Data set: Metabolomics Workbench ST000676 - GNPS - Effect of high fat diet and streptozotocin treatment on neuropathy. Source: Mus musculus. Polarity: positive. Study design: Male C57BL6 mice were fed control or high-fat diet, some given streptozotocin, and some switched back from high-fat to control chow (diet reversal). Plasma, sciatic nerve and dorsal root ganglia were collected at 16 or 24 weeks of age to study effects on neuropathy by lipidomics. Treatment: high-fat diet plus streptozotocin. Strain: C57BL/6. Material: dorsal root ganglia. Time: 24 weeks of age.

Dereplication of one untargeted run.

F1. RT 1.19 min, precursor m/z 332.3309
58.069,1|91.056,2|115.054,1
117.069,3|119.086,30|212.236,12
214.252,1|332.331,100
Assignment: The ion is C23H42N+. Likely class: Benzene and substituted derivatives. Confidence 1.00.
Assigned peaks: m/z 91.056 C7H7+; m/z 117.069 C9H9+; m/z 119.086 C9H11+; m/z 212.236 C14H30N+; m/z 214.252 C14H32N+; m/z 332.331 precursor

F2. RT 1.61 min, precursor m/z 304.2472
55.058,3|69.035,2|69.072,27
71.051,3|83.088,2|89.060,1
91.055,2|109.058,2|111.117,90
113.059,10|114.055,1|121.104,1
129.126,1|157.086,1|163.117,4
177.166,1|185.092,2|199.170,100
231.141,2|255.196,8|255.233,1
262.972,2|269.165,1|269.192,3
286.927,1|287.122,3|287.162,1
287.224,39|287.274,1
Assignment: The ion is C16H34NO4+. Likely class: Carboxylic acids and derivatives. Confidence 1.00.
Assigned peaks: m/z 111.117 C8H15+; m/z 113.059 C6H9O2+; m/z 199.170 C12H23O2+; m/z 255.196 C15H27O3+; m/z 287.224 C16H31O4+

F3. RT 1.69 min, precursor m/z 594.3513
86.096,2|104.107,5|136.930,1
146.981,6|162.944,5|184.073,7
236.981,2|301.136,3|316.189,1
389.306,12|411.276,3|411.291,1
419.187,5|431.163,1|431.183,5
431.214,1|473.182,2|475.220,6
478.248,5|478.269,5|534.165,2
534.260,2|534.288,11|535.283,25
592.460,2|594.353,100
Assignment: [M+Na]+ of LPC 22:4, C30H54NO7P. This ion alone may not settle the call. Confidence 0.93.
Assigned peaks: m/z 86.096 C5H12N+; m/z 104.107 C5H14NO+; m/z 146.981 C2H5NaO4P+; m/z 162.944 C3O6P+; m/z 389.306 C25H41O3+; m/z 411.291 C27H39O3+; m/z 478.269 C24H42NNaO5P+; m/z 535.283 C27H45NaO7P+; m/z 594.353 precursor

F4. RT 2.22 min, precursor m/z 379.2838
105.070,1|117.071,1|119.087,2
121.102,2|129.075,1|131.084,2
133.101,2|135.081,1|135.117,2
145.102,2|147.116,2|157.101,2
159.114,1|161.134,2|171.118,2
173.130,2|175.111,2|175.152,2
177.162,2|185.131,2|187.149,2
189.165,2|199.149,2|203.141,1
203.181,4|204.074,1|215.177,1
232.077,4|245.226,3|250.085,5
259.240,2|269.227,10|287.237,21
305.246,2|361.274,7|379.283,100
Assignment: The ion is C23H39O4+. Confidence 1.00.
Assigned peaks: m/z 105.070 C8H9+; m/z 117.071 C9H9+; m/z 119.087 C9H11+; m/z 121.102 C9H13+; m/z 133.101 C10H13+; m/z 135.081 C9H11O+; m/z 135.117 C10H15+; m/z 145.102 C11H13+; m/z 147.116 C11H15+; m/z 157.101 C12H13+; m/z 171.118 C13H15+; m/z 175.111 C12H15O+; m/z 187.149 C14H19+; m/z 189.165 C14H21+; m/z 199.149 C15H19+; m/z 203.181 C15H23+; m/z 245.226 C18H29+; m/z 259.240 C19H31+; m/z 269.227 C20H29+; m/z 287.237 C20H31O+; m/z 305.246 C20H33O2+; m/z 361.274 C23H37O3+; m/z 379.283 precursor

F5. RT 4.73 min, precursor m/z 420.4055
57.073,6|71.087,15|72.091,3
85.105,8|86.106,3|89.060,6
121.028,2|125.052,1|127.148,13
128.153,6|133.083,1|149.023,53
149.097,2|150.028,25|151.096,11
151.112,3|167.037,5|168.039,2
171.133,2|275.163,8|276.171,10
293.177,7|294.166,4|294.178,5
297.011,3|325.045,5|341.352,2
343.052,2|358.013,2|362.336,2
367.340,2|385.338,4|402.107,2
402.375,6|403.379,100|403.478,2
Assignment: Ion C24H54NO4+, likely [M+NH4]+ of C24H50O4; structure open. Confidence 0.96.
Assigned peaks: m/z 127.148 C9H19+; m/z 151.096 C6H15O4+; m/z 403.379 C24H51O4+
Ranked candidates for C24H50O4 [M+NH4]+: 2-[2-(2-octadecoxyethoxy)ethoxy]ethanol, CCCCCCCCCCCCCCCCCCOCCOCCOCCO (0.30); CC(CCOCCOCCOCCOCCC(C)CC(C)(C)C)CC(C)(C)C (0.03); not listed (0.67)

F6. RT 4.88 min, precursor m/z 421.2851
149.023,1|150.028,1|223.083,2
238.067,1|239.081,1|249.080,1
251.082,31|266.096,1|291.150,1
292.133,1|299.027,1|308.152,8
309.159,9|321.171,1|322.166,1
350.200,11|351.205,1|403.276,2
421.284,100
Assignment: Ion C27H37N2O2+, likely [M+H]+ of C27H36N2O2; structure open. Likely class: Anthracenes. Confidence 0.98.
Assigned peaks: m/z 251.082 C15H11N2O2+; m/z 308.152 C19H20N2O2+•; m/z 309.159 C19H21N2O2+; m/z 350.200 C22H26N2O2+•; m/z 403.276 C27H35N2O+; m/z 421.284 precursor
Ranked candidates for C27H36N2O2 [M+H]+: CCCCCCCCNc1ccc(NCCCCC)c2c1C(=O)c1ccccc1C2=O (in silico) (0.14); 1-(2-ethylhexylamino)-4-(pentylamino)anthracene-9,10-dione, CCCCCNc1ccc(NCC(CC)CCCC)c2c1C(=O)c1ccccc1C2=O (0.06); CCCCC(CC)CNc1ccc(NCCC(C)C)c2c1C(=O)c1ccccc1C2=O (0.04); not listed (0.76)

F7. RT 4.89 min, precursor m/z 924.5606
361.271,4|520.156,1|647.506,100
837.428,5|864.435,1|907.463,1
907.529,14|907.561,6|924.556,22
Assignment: [M+NH4]+ of PI 40:8, C49H79O13P (rule-based lipid annotation).
Assigned peaks: m/z 907.529 C49H80O13P+; m/z 924.556 precursor

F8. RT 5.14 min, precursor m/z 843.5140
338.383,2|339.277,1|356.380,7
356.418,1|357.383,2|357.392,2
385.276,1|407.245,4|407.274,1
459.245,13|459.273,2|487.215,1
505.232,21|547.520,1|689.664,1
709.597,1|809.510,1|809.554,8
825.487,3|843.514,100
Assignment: Best ion formula, uncertain: C46H77NaO10P+.

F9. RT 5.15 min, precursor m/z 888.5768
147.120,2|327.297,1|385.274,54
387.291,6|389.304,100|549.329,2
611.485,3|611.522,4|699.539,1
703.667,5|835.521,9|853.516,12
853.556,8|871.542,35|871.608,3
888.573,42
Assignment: The ion is C50H83NO10P+. Likely class: Glycerophospholipids. Confidence 0.95.
Assigned peaks: m/z 387.291 C25H39O3+; m/z 389.304 C25H41O3+; m/z 888.573 precursor

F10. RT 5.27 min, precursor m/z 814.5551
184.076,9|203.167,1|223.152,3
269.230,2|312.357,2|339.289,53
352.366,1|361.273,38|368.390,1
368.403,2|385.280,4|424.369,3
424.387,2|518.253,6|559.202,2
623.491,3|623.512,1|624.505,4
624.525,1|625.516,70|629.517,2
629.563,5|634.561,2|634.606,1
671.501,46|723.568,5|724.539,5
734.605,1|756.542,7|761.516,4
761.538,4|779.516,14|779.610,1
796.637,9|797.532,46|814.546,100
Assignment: The ion is best explained as C44H81NO10P+.
Assigned peaks: m/z 184.076 C12H10NO+; m/z 339.289 C21H39O3+; m/z 361.273 C23H37O3+; m/z 518.253 C24H41NO9P+; m/z 623.491 C37H67O7+; m/z 629.563 C38H78O4P+; m/z 671.501 C38H72O7P+; m/z 723.568 C43H80O6P+; m/z 761.516 C44H74O8P+; m/z 761.538 C41H78O10P+; m/z 797.532 C44H78O10P+

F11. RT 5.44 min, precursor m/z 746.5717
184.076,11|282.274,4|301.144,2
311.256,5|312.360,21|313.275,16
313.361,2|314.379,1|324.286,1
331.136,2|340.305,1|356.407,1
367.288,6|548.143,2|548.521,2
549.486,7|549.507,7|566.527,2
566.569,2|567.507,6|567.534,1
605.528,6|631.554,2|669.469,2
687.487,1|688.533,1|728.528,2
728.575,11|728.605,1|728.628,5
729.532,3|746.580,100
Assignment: The ion is best explained as C41H80NO10+.
Assigned peaks: m/z 184.076 C12H10NO+; m/z 301.144 C18H21O4+; m/z 311.256 C19H35O3+; m/z 313.275 C19H37O3+; m/z 367.288 C25H37NO+•; m/z 548.521 C39H66N+; m/z 549.486 C35H65O4+; m/z 549.507 C39H65O+; m/z 566.569 C40H72N+; m/z 567.534 C36H71O4+; m/z 631.554 C37H75O7+; m/z 688.533 C38H74NO9+; m/z 746.580 precursor

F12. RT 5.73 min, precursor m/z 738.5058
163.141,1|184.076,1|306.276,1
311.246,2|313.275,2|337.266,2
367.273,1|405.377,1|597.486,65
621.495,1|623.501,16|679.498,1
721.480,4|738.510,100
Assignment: [M+H]+ of PE 36:5, C41H72NO8P (rule-based lipid annotation).
Assigned peaks: m/z 623.501 C37H70NO4P+•; m/z 721.480 C41H70O8P+; m/z 738.510 precursor
